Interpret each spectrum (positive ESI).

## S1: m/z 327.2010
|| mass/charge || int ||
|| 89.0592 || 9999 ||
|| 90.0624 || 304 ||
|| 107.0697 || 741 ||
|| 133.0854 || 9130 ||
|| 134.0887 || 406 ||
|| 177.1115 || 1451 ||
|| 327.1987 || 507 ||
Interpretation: Composition C14H31O8+; not identified further. Likely class: Organooxygen compounds. Estimated probability 1.00. tR 3.0 min.
Annotated peaks: 327.1987 = precursor | 177.1115 = C8H17O4+ | 133.0854 = C6H13O3+ | 107.0697 = C4H11O3+ | 89.0592 = C4H9O2+

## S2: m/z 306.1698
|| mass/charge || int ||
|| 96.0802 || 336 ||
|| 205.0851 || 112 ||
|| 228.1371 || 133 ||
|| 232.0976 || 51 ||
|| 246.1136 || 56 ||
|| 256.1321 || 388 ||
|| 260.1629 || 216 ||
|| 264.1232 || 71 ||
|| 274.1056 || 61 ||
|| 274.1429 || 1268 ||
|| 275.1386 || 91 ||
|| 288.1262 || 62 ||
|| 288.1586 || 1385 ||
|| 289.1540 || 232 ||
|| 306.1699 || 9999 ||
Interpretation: C17H24NO4+; most likely C17H23NO4 as [M+H]+. No structure assigned. Estimated probability 0.92. tR 3.2 min.
Chance of each structure for C17H23NO4 [M+H]+: COC1CC=C2CCN3CCCC4(O)COC(=O)C=C4C23C1: 21% | COC1CC=C2CCN3CCCC4(CO)OC(=O)C=C4C23C1: 6% | CCC1=CC2CC3(OC(=O)C=C13)C1CCC(C(OC)OC)N21: 4% | COC(=O)CCC1CC2=CC(=O)OC23CC1N1CCCCC13 (in silico): 3% | not listed: 66%
Annotated peaks: 306.1699 = precursor | 288.1586 = C17H22NO3+ (H2O lost) | 274.1429 = C16H20NO3+ (CH4O lost) | 260.1629 = C16H22NO2+ (CH2O2 lost) | 256.1321 = C16H18NO2+ (CH6O2 lost) | 228.1371 = C15H18NO+ (C2H6O3 lost) | 205.0851 = C12H13O3+ | 96.0802 = C6H10N+

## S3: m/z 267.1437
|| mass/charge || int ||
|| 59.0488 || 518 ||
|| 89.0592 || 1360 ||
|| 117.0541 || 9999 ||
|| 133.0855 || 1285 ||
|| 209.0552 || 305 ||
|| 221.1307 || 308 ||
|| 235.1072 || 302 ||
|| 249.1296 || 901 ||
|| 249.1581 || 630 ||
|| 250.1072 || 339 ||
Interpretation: C11H23O7+; most likely C11H22O7 as [M+H]+. No structure assigned. Likely class: Carboxylic acids and derivatives. Estimated probability 0.99. tR 3.0 min.
Annotated peaks: 133.0855 = C6H13O3+ | 117.0541 = C5H9O3+ | 89.0592 = C4H9O2+ | 59.0488 = C3H7O+

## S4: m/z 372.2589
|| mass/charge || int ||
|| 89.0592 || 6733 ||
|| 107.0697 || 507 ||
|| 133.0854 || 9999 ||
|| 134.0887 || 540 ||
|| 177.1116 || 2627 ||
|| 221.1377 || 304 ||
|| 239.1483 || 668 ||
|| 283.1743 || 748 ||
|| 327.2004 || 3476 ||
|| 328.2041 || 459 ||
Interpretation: C16H38NO8+; most likely C16H34O8 as [M+NH4]+. No structure assigned. Likely class: Organooxygen compounds. Estimated probability 0.98. tR 3.0 min.
Chance of each structure for C16H34O8 [M+NH4]+: CCOCCOCCOCCOCCOCCOCCOCCO: 30% | not listed: 70%
Annotated peaks: 327.2004 = C14H31O8+ (C2H7N lost) | 283.1743 = C12H27O7+ (C4H11NO lost) | 239.1483 = C10H23O6+ | 177.1116 = C8H17O4+ | 133.0854 = C6H13O3+ | 107.0697 = C4H11O3+ | 89.0592 = C4H9O2+

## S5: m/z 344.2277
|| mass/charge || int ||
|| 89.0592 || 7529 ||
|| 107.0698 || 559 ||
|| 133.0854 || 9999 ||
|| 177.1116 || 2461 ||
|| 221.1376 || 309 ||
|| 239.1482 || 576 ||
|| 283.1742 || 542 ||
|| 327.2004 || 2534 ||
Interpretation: C14H30O8, seen as [M+NH4]+; assigned to heptaethylene glycol, OCCOCCOCCOCCOCCOCCOCCO. Likely class: Organooxygen compounds. Estimated probability 0.96. tR 3.0 min.
Chance of each structure for C14H30O8 [M+NH4]+: heptaethylene glycol, OCCOCCOCCOCCOCCOCCOCCO: 96% | not listed: 4%
Annotated peaks: 327.2004 = C14H31O8+ (NH3 lost) | 283.1742 = C12H27O7+ (*OCCOCCOCCOCCOCCOCCO) | 239.1482 = C10H23O6+ (*OCCOCCOCCOCCOCCO) | 177.1116 = C8H17O4+ (*CCOCCOCCOCCO) | 133.0854 = C6H13O3+ (*CCOCCOCCO) | 107.0698 = C4H11O3+ (*OCCOCCO) | 89.0592 = C4H9O2+ (*CCOCCO)

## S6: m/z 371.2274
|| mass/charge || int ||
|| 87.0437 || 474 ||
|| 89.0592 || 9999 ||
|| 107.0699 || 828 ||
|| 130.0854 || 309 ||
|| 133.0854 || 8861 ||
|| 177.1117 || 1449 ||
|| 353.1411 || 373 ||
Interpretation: [M+H]+ of C16H34O9: Octaethylene glycol, OCCOCCOCCOCCOCCOCCOCCOCCO, or an isomer much like it. Likely class: Organooxygen compounds. Estimated probability 0.93. tR 3.2 min.
Chance of each structure for C16H34O9 [M+H]+: Octaethylene glycol, OCCOCCOCCOCCOCCOCCOCCOCCO: 46% | not listed: 54%
Annotated peaks: 177.1117 = C8H17O4+ | 133.0854 = C6H13O3+ | 107.0699 = C4H11O3+ | 89.0592 = C4H9O2+ | 87.0437 = C4H7O2+

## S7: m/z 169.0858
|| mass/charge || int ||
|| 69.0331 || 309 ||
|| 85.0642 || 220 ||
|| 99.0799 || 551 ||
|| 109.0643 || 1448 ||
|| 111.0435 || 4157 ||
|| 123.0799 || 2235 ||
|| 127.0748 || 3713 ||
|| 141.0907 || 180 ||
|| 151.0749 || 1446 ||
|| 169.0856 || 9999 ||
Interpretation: C9H13O3+; most likely C9H12O3 as [M+H]+. No structure assigned. Estimated probability 0.82. tR 3.2 min.
Chance of each structure for C9H12O3 [M+H]+: 3-methyl-2-(3-oxobutyl)-2H-furan-5-one, CC(=O)CCC1OC(=O)C=C1C: 11% | 3,5-dimethyl-5-(2-oxopropyl)furan-2-one, CC(=O)CC1(C)C=C(C)C(=O)O1: 4% | 8-oxaspiro[4.5]decane-7,9-dione, O=C1CC2(CCCC2)CC(=O)O1: 3% | not listed: 82%
Annotated peaks: 169.0856 = precursor | 151.0749 = C9H11O2+ (H2O lost) | 141.0907 = C8H13O2+ (CO lost) | 127.0748 = C7H11O2+ (C2H2O lost) | 123.0799 = C8H11O+ (CH2O2 lost) | 111.0435 = C6H7O2+ (C3H6O lost) | 109.0643 = C7H9O+ (C2H4O2 lost) | 99.0799 = C6H11O+ (C3H2O2 lost) | 85.0642 = C5H9O+ (C4H4O2 lost) | 69.0331 = C4H5O+

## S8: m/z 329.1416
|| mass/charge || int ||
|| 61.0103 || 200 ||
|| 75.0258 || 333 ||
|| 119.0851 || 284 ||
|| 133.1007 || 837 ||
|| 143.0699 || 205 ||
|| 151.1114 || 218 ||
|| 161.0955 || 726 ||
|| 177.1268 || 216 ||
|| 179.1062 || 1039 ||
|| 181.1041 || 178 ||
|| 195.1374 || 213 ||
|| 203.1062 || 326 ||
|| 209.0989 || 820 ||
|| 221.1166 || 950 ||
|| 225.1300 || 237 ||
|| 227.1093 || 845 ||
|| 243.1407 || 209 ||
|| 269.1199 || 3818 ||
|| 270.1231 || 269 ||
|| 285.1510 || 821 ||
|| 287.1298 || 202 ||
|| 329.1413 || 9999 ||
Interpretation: Precursor ion composition C16H25O5S+; no structure assigned. tR 3.0 min.
Annotated peaks: 329.1413 = precursor | 287.1298 = C14H23O4S+ (C2H2O lost) | 285.1510 = C15H25O3S+ (CO2 lost) | 269.1199 = C14H21O3S+ (C2H4O2 lost) | 243.1407 = C13H23O2S+ (C3H2O3 lost) | 227.1093 = C12H19O2S+ | 225.1300 = C13H21OS+ | 221.1166 = C13H17O3+ | 209.0989 = C12H17OS+ | 203.1062 = C13H15O2+ | 195.1374 = C12H19O2+ | 181.1041 = C11H17S+ | 179.1062 = C11H15O2+ | 177.1268 = C12H17O+ | 161.0955 = C11H13O+ | 151.1114 = C10H15O+ | 143.0699 = C7H11O3+ | 133.1007 = C10H13+ | 119.0851 = C9H11+ | 75.0258 = C3H7S+ | 61.0103 = C2H5S+

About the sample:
Source given for the study: environmental samples
Mass spectrometer: LTQ Orbitrap Elite
Preparation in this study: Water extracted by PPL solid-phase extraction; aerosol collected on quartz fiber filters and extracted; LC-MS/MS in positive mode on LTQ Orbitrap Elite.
Study design: Coastal water and aerosol were sampled near a polluted river mouth and a reference pier to test whether coastal water pollution transfers to the air in sea spray aerosol. Non-targeted LC-MS/MS profiled dissolved organic matter in water and aerosol extracts from several sites.
Setting: pier ocean water
Material: seawater or river water
Latitude and longitude as deposited: 32.87 N, 117.26 W
Method: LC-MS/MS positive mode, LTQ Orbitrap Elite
Extract: PPL solid-phase extraction
Data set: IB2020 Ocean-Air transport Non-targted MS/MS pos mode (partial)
